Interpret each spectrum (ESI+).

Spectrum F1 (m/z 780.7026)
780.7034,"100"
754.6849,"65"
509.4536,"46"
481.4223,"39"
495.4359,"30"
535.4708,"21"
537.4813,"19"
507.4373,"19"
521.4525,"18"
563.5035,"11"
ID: [M+NH4]+ of TG 45:1, C48H90O6 (rule-based lipid annotation). Eluted at 9.9 min.
Peak assignments: 481.4223 C30H57O4+ | 507.4373 C32H59O4+ | 509.4536 C32H61O4+ | 521.4525 C33H61O4+ | 535.4708 C34H63O4+ | 563.5035 C36H67O4+ | 780.7034 C48H94NO6+ (precursor)

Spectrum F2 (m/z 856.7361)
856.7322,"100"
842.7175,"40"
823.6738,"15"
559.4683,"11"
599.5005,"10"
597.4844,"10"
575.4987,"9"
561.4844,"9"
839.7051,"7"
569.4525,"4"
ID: Composition C54H98NO6+; not identified further. Class: Glycerolipids. Confidence 0.99. Eluted at 10.0 min.
Peak assignments: 559.4683 C36H63O4+ | 561.4844 C36H65O4+ | 569.4525 C37H61O4+ | 575.4987 C37H67O4+ | 597.4844 C39H65O4+ | 599.5005 C39H67O4+ | 842.7175 C53H96NO6+ (CH2 lost) | 856.7322 C54H98NO6+ (precursor)

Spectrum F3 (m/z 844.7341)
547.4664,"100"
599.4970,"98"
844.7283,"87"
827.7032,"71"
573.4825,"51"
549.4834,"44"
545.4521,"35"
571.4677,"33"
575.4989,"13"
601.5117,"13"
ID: Level 3: TG 50:4 | C53H94O6 | [M+NH4]+. Eluted at 10.0 min.
Peak assignments: 545.4521 C35H61O4+ | 549.4834 C35H65O4+ | 571.4677 C37H63O4+ | 575.4989 C37H67O4+ | 844.7283 C53H98NO6+ (precursor)

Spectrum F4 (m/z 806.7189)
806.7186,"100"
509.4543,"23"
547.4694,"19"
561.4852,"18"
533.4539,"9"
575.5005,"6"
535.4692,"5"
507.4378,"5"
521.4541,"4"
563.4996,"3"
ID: Level 3: TG 47:2 | C50H92O6 | [M+NH4]+. Eluted at 10.0 min.
Peak assignments: 507.4378 C32H59O4+ | 509.4543 C32H61O4+ | 521.4541 C33H61O4+ | 533.4539 C34H61O4+ | 535.4692 C34H63O4+ | 547.4694 C35H63O4+ | 561.4852 C36H65O4+ | 563.4996 C36H67O4+ | 575.5005 C37H67O4+ | 806.7186 C50H96NO6+ (precursor)

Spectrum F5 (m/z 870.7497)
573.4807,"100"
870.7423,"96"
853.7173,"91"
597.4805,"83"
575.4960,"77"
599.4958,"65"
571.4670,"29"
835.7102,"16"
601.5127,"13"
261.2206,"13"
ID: The ion is best explained as C55H100NO6+. Eluted at 10.0 min.
Peak assignments: 261.2206 C18H29O+ | 870.7423 C55H100NO6+ (precursor)

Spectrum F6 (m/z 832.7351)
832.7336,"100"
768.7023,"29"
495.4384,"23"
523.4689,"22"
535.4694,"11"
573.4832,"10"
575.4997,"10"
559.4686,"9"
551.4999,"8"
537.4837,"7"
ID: Composition C52H98NO6+; not identified further. Confidence 0.99. Eluted at 10.1 min.
Peak assignments: 495.4384 C31H59O4+ | 523.4689 C33H63O4+ | 535.4694 C34H63O4+ | 537.4837 C34H65O4+ | 551.4999 C35H67O4+ | 559.4686 C36H63O4+ | 573.4832 C37H65O4+ | 575.4997 C37H67O4+ | 768.7023 C47H94NO6+ (C5H4 lost) | 832.7336 C52H98NO6+ (precursor)

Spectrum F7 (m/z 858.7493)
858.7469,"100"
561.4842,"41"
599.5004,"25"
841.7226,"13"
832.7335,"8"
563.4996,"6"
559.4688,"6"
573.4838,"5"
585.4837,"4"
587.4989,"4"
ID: Composition C54H100NO6+; not identified further. Confidence 1.00. Eluted at 10.1 min.
Peak assignments: 559.4688 C36H63O4+ | 561.4842 C36H65O4+ | 563.4996 C36H67O4+ | 573.4838 C37H65O4+ | 585.4837 C38H65O4+ | 587.4989 C38H67O4+ | 599.5004 C39H67O4+ | 832.7335 C52H98NO6+ (C2H2 lost) | 841.7226 C54H97O6+ (NH3 lost) | 858.7469 C54H100NO6+ (precursor)

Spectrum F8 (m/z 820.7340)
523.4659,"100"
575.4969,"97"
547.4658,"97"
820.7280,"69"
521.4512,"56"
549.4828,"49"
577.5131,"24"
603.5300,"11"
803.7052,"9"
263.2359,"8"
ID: [M+NH4]+ of TG 48:2, C51H94O6 (rule-based lipid annotation). Eluted at 10.2 min.
Peak assignments: 263.2359 C18H31O+ | 603.5300 C39H71O4+ | 820.7280 C51H98NO6+ (precursor)

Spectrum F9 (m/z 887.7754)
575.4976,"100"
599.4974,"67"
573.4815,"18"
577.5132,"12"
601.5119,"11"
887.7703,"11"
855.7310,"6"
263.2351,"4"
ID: Composition C55H103N2O6+; not identified further. This ion alone may not settle the call. Confidence 0.90. Eluted at 10.2 min.
Peak assignments: 573.4815 C32H65N2O6+ | 575.4976 C32H67N2O6+ | 577.5132 C32H69N2O6+ | 599.4974 C34H67N2O6+ | 601.5119 C34H69N2O6+ | 887.7703 C55H103N2O6+ (precursor)

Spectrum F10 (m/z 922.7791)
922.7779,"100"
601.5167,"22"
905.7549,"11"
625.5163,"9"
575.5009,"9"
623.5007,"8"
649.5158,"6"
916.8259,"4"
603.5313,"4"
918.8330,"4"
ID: triacylglycerol; TG 56:7; C59H100O6; [M+NH4]+. Only the total of carbons and double bonds is known. Eluted at 10.3 min.
Peak assignments: 575.5009 C37H67O4+ | 601.5167 C39H69O4+ | 603.5313 C39H71O4+ | 623.5007 C41H67O4+ | 625.5163 C41H69O4+ | 649.5158 C43H69O4+ | 905.7549 C59H101O6+ (NH3 lost) | 922.7779 C59H104NO6+ (precursor)

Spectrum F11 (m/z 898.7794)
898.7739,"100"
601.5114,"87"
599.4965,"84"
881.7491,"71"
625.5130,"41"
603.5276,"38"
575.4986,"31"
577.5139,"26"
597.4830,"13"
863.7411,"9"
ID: Level 3: TG 54:5 | C57H100O6 | [M+NH4]+. Eluted at 10.3 min.
Peak assignments: 575.4986 C37H67O4+ | 597.4830 C39H65O4+ | 898.7739 C57H104NO6+ (precursor)

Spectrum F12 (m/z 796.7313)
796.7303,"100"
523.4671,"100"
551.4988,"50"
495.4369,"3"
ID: Lipid: TG 46:0 (C49H94O6, [M+NH4]+). Eluted at 10.4 min.
Peak assignments: 551.4988 C35H67O4+ | 796.7303 C49H98NO6+ (precursor)

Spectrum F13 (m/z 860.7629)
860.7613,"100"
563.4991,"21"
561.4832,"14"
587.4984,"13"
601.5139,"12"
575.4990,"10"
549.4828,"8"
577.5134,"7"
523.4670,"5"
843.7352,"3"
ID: [M+NH4]+ of TG 51:3, C54H98O6 (rule-based lipid annotation). Eluted at 10.4 min.
Peak assignments: 561.4832 C36H65O4+ | 563.4991 C36H67O4+ | 575.4990 C37H67O4+ | 587.4984 C38H67O4+ | 860.7613 C54H102NO6+ (precursor)

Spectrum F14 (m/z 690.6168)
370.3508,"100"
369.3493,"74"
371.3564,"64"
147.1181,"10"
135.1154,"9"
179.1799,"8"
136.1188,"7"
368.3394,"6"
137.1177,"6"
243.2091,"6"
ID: [M+NH4]+ of CE 20:4, C47H76O2 (rule-based lipid annotation). Eluted at 10.4 min.
Peak assignments: 179.1799 C13H23+ | 243.2091 C18H27+ | 369.3493 C27H45+

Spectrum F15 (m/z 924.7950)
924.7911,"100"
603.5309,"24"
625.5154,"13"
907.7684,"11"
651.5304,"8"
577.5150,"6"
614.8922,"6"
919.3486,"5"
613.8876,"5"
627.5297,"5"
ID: Lipid: TG 56:6 (C59H102O6, [M+NH4]+). Eluted at 10.4 min.
Peak assignments: 577.5150 C37H69O4+ | 603.5309 C39H71O4+ | 625.5154 C41H69O4+ | 627.5297 C41H71O4+ | 651.5304 C43H71O4+ | 907.7684 C59H103O6+ (NH3 lost) | 924.7911 C59H106NO6+ (precursor)

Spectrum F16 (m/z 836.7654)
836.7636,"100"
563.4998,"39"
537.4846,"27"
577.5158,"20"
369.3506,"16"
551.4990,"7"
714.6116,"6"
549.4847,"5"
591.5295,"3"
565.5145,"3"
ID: triacylglycerol; TG 49:1; C52H98O6; [M+NH4]+. Eluted at 10.5 min.
Peak assignments: 369.3506 C27H45+ | 537.4846 C34H65O4+ | 549.4847 C35H65O4+ | 551.4990 C35H67O4+ | 563.4998 C36H67O4+ | 565.5145 C36H69O4+ | 577.5158 C37H69O4+ | 836.7636 C52H102NO6+ (precursor)

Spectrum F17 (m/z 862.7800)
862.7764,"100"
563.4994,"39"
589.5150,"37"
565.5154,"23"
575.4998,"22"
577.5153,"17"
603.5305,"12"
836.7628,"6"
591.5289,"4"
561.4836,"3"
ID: triacylglycerol; TG 51:2; C54H100O6; [M+NH4]+. Eluted at 10.5 min.
Peak assignments: 561.4836 C36H65O4+ | 563.4994 C36H67O4+ | 565.5154 C36H69O4+ | 575.4998 C37H67O4+ | 577.5153 C37H69O4+ | 589.5150 C38H69O4+ | 603.5305 C39H71O4+ | 862.7764 C54H104NO6+ (precursor)

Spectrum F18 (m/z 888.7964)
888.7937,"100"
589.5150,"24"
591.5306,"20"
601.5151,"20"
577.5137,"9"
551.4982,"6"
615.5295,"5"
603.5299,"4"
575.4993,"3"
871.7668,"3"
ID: Level 3: TG 53:3 | C56H102O6 | [M+NH4]+. Sum composition; the individual chains are not resolved. Eluted at 10.6 min.
Peak assignments: 575.4993 C37H67O4+ | 589.5150 C38H69O4+ | 591.5306 C38H71O4+ | 601.5151 C39H69O4+ | 603.5299 C39H71O4+ | 615.5295 C40H71O4+ | 888.7937 C56H106NO6+ (precursor)

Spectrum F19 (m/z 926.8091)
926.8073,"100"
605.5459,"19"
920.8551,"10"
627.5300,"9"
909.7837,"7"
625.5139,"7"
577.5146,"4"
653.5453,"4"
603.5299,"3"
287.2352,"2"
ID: [M+NH4]+ of TG 56:5, C59H104O6 (rule-based lipid annotation). Eluted at 10.6 min.
Peak assignments: 287.2352 C20H31O+ | 577.5146 C37H69O4+ | 603.5299 C39H71O4+ | 605.5459 C39H73O4+ | 625.5139 C41H69O4+ | 627.5300 C41H71O4+ | 653.5453 C43H73O4+ | 909.7837 C59H105O6+ (NH3 lost) | 926.8073 C59H108NO6+ (precursor)

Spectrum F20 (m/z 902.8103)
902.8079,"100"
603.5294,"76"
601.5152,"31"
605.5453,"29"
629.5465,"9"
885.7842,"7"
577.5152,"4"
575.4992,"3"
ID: [M+NH4]+ of TG 54:3, C57H104O6 (rule-based lipid annotation). Sum composition; the individual chains are not resolved. Eluted at 10.7 min.
Peak assignments: 577.5152 C37H69O4+ | 601.5152 C39H69O4+ | 605.5453 C39H73O4+ | 629.5465 C41H73O4+ | 885.7842 C57H105O6+ (NH3 lost) | 902.8079 C57H108NO6+ (precursor)

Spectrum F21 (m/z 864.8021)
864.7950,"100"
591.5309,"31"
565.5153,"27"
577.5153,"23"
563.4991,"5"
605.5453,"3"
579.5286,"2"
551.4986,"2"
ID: Ion C54H106NO6+, likely [M+NH4]+ of C54H102O6; structure open. Confidence 0.95. Eluted at 10.8 min.
Peak assignments: 563.4991 C36H67O4+ | 565.5153 C36H69O4+ | 577.5153 C37H69O4+ | 591.5309 C38H71O4+ | 605.5453 C39H73O4+ | 864.7950 C54H106NO6+ (precursor)

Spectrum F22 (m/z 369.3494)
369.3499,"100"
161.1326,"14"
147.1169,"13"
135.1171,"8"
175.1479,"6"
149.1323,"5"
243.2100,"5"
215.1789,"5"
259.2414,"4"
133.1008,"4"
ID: Composition C27H45+; not identified further. Confidence 1.00. Eluted at 10.8 min.
Peak assignments: 133.1008 C10H13+ | 135.1171 C10H15+ | 147.1169 C11H15+ | 149.1323 C11H17+ | 161.1326 C12H17+ | 175.1479 C13H19+ | 215.1789 C16H23+ | 243.2100 C18H27+ | 259.2414 C19H31+ | 369.3499 C27H45+ (precursor)

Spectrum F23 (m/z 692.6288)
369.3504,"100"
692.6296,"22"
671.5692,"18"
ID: Level 3: CE 20:3 | C47H78O2 | [M+NH4]+. Eluted at 10.8 min.
Peak assignments: 369.3504 C27H45+ | 692.6296 C47H82NO2+ (precursor)

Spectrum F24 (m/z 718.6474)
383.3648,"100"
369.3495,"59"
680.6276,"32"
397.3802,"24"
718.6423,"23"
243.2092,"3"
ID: cholesteryl ester; CE 22:4; C49H80O2; [M+NH4]+. Eluted at 10.9 min.
Peak assignments: 369.3495 C27H45+ | 383.3648 C28H47+ | 397.3802 C29H49+ | 718.6423 C49H84NO2+ (precursor)

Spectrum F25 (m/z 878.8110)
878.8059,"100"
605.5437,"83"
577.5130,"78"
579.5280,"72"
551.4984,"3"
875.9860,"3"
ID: [M+NH4]+ of TG 52:1, C55H104O6 (rule-based lipid annotation). Eluted at 10.9 min.

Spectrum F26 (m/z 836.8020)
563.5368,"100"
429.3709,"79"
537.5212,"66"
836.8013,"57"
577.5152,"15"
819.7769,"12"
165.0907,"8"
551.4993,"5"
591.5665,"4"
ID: Best ion formula, uncertain: C53H106NO5+. Eluted at 11.0 min.
Peak assignments: 165.0907 C10H13O2+ | 429.3709 C29H49O2+ | 537.5212 C35H69O3+ | 551.4993 C35H67O4+ | 563.5368 C37H71O3+ | 591.5665 C39H75O3+ | 819.7769 C53H103O5+ (NH3 lost) | 836.8013 C53H106NO5+ (precursor)

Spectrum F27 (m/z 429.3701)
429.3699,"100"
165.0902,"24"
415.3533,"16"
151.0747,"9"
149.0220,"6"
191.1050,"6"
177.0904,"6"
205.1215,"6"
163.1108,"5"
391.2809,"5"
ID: Composition C29H49O2+; not identified further. Confidence 0.99. Eluted at 11.1 min.
Candidates for C29H48O2 [M+H]+, with the chance of each: Cc1c(C)c2c(c(C)c1O)C=CC(C)(CCCC(C)CCCC(C)CCCC(C)C)O2 30% | C=C(C)C(CCC(C)CCCC(C)C)CCC1(C)CCc2c(C)c(O)c(C)c(C)c2O1 3% | none of these 67%
Peak assignments: 151.0747 C9H11O2+ | 163.1108 C11H15O+ | 165.0902 C10H13O2+ | 177.0904 C11H13O2+ | 191.1050 C12H15O2+ | 205.1215 C13H17O2+ | 429.3699 C29H49O2+ (precursor)

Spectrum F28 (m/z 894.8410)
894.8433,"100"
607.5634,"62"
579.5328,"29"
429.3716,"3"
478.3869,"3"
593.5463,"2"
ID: triacylglycerol; TG 53:0; C56H108O6; [M+NH4]+. Eluted at 11.2 min.
Peak assignments: 429.3716 C29H49O2+ | 478.3869 C29H52NO4+ | 579.5328 C37H71O4+ | 607.5634 C39H75O4+ | 894.8433 C56H112NO6+ (precursor)

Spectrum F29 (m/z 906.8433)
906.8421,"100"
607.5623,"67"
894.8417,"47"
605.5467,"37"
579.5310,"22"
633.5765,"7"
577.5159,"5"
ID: Composition C57H112NO6+; not identified further. Confidence 1.00. Eluted at 11.2 min.
Peak assignments: 577.5159 C37H69O4+ | 579.5310 C37H71O4+ | 605.5467 C39H73O4+ | 607.5623 C39H75O4+ | 633.5765 C41H77O4+ | 906.8421 C57H112NO6+ (precursor)

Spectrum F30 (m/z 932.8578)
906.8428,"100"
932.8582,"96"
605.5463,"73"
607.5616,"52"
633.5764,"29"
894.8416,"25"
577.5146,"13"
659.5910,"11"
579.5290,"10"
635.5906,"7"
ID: Composition C59H114NO6+; not identified further. Confidence 0.97. Eluted at 11.2 min.
Peak assignments: 577.5146 C37H69O4+ | 605.5463 C39H73O4+ | 607.5616 C39H75O4+ | 633.5764 C41H77O4+ | 894.8416 C56H112NO6+ (C3H2 lost) | 906.8428 C57H112NO6+ (C2H2 lost) | 932.8582 C59H114NO6+ (precursor)

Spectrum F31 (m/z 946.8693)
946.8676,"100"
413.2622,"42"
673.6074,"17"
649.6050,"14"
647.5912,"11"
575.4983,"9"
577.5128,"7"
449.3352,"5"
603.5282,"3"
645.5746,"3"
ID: triacylglycerol; TG 57:2; C60H112O6; [M+NH4]+. Eluted at 11.3 min.
Peak assignments: 673.6074 C44H81O4+ | 946.8676 C60H116NO6+ (precursor)

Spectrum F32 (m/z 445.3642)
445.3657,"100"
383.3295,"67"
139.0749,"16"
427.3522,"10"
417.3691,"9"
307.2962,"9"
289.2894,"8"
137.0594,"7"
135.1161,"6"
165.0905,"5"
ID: Composition C29H49O3+; not identified further. Confidence 0.98. Eluted at 11.4 min.
Peak assignments: 135.1161 C10H15+ | 137.0594 C8H9O2+ | 139.0749 C8H11O2+ | 165.0905 C10H13O2+ | 289.2894 C21H37+ | 383.3295 C27H43O+ (C2H6O2 lost) | 445.3657 C29H49O3+ (precursor)

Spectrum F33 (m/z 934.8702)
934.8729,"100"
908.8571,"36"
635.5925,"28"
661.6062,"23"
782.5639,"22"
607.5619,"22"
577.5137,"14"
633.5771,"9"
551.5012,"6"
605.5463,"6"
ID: Composition C59H116NO6+; not identified further. Confidence 0.94. Eluted at 11.4 min.
Peak assignments: 551.5012 C35H67O4+ | 605.5463 C39H73O4+ | 607.5619 C39H75O4+ | 633.5771 C41H77O4+ | 635.5925 C41H79O4+ | 908.8571 C57H114NO6+ (C2H2 lost) | 934.8729 C59H116NO6+ (precursor)

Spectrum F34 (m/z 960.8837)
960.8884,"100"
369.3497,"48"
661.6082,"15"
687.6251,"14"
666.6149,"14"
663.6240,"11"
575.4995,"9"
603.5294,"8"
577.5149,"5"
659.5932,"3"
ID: Best ion formula, uncertain: C61H118NO6+. Eluted at 11.5 min.
Peak assignments: 369.3497 C27H45+ | 575.4995 C37H67O4+ | 577.5149 C37H69O4+ | 659.5932 C43H79O4+ | 661.6082 C43H81O4+ | 663.6240 C43H83O4+ | 687.6251 C45H83O4+ | 960.8884 C61H118NO6+ (precursor)

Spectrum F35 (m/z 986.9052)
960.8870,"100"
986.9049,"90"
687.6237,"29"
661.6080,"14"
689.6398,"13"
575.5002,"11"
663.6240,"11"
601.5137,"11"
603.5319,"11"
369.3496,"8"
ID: Lipid: TG 60:3 (C63H116O6, [M+NH4]+). Eluted at 11.5 min.
Peak assignments: 369.3496 C27H45+ | 575.5002 C37H67O4+ | 603.5319 C39H71O4+ | 661.6080 C43H81O4+ | 663.6240 C43H83O4+ | 687.6237 C45H83O4+ | 689.6398 C45H85O4+ | 986.9049 C63H120NO6+ (precursor)

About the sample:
Organism: Homo sapiens
Study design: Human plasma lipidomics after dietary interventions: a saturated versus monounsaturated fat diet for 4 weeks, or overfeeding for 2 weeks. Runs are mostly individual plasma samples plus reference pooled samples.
Material: plasma
Project: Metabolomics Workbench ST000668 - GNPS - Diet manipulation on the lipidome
